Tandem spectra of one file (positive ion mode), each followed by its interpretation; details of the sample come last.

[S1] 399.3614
[59.061,4]; [67.055,5] (C5H7+); [69.071,4] (C5H9+); [81.071,15] (C6H9+); [83.086,8] (C6H11+); [91.930,4]; [93.071,8] (C7H9+); [95.086,17] (C7H11+); [97.102,4] (C7H13+); [105.070,9] (C8H9+); [109.102,8] (C8H13+); [119.086,4] (C9H11+); [133.101,9] (C10H13+); [145.101,9] (C11H13+); [147.117,8] (C11H15+); [159.117,28] (C12H15+); [161.133,4] (C12H17+); [173.133,8] (C13H17+); [213.165,8] (C16H21+ (C12H26O lost)); [367.337,29] (C27H43+ (CH4O lost)); [368.341,9]; [399.363,100] (C28H47O+ precursor)
Annotation?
Ion formula C28H47O+; adduct and structure open. Class: Steroids and steroid derivatives. (p = 0.99). It comes off at 939 s.

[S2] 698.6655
[55.055,7] (C4H7+); [57.034,7] (C3H5O+); [57.071,55] (C4H9+); [59.061,9]; [67.055,14] (C5H7+); [69.071,16] (C5H9+); [71.086,60] (C5H11+); [81.071,26] (C6H9+); [83.086,22] (C6H11+); [85.102,45] (C6H13+); [91.931,15]; [95.086,38] (C7H11+); [97.102,21] (C7H13+); [109.102,25] (C8H13+); [111.118,7] (C8H15+); [123.117,9] (C9H15+); [341.305,100] (C21H41O3+); [342.309,11]; [397.368,98] (C25H49O3+); [398.372,14]; [663.630,81] (C43H83O4+ (H2O + NH3 lost)); [664.633,25]
Annotation?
Ion formula C43H88NO5+; adduct and structure open. Class: Glycerolipids. (p = 1.00). It comes off at 940 s.

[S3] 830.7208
[59.061,40]; [67.055,39] (C5H7+); [69.071,33] (C5H9+); [71.086,20] (C5H11+); [81.071,69] (C6H9+); [83.086,27] (C6H11+); [93.071,27] (C7H9+); [95.086,58] (C7H11+); [97.102,23] (C7H13+); [107.086,25] (C8H11+); [109.102,32] (C8H13+); [121.101,23] (C9H13+); [135.117,22] (C10H15+); [184.074,100]; [299.127,23] (C18H19O4+); [317.210,24]; [389.162,18]; [391.160,23]; [399.363,50] (C28H47O+); [400.365,26]; [533.456,30] (C34H61O4+); [535.473,19] (C34H63O4+)
What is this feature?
Precursor ion composition C52H96NO6+; no structure assigned. It comes off at 940 s.

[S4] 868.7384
[67.055,73] (C5H7+); [69.071,45] (C5H9+); [71.086,28] (C5H11+); [79.055,42] (C6H7+); [81.071,97] (C6H9+); [83.086,37] (C6H11+); [88.113,90]; [91.055,46] (C7H7+); [93.071,61] (C7H9+); [95.086,100] (C7H11+); [105.070,43] (C8H9+); [107.086,39] (C8H11+); [109.102,44] (C8H13+); [119.086,34] (C9H11+); [121.102,37] (C9H13+); [133.101,34] (C10H13+); [159.117,46] (C12H15+); [367.336,53] (C27H43+); [399.363,45] (C28H47O+); [403.313,37]; [573.489,36] (C37H65O4+); [575.504,41] (C37H67O4+)
Best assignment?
Ion formula C55H98NO6+; adduct and structure open. Class: Glycerolipids. (p = 0.99). It comes off at 941 s.

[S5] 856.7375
[67.055,63] (C5H7+); [69.071,31] (C5H9+); [71.086,14] (C5H11+); [74.097,43] (C4H12N+); [79.055,28] (C6H7+); [81.071,100] (C6H9+); [83.086,22] (C6H11+); [91.055,18] (C7H7+); [93.070,33] (C7H9+); [95.086,83] (C7H11+); [105.070,16] (C8H9+); [107.086,26] (C8H11+); [109.102,39] (C8H13+); [121.102,31] (C9H13+); [123.117,19] (C9H15+); [135.117,17] (C10H15+); [184.074,50]; [559.473,63] (C36H63O4+); [560.478,14]; [561.489,48] (C36H65O4+); [597.490,36] (C39H65O4+); [599.502,17] (C39H67O4+)
What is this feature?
Formula only (level 4): ion C54H98NO6+; adduct uncertain. It comes off at 941 s.

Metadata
Species: Homo sapiens
MS platform: Q-Exactive
Preparation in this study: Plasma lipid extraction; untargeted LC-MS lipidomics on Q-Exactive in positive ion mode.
Material: plasma
Clinical group: normal control
Method: positive mode LC-MS, Q-Exactive
Project: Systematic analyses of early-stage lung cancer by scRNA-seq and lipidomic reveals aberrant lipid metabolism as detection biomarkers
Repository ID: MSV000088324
